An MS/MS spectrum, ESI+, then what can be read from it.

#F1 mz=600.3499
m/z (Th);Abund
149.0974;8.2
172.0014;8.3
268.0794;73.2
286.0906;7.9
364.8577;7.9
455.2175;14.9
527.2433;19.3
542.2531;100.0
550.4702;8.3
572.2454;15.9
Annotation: No annotation. Retention time: 21.0 min.

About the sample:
Source given for the study: environmental samples
Acquired on: Q Exactive
Preparation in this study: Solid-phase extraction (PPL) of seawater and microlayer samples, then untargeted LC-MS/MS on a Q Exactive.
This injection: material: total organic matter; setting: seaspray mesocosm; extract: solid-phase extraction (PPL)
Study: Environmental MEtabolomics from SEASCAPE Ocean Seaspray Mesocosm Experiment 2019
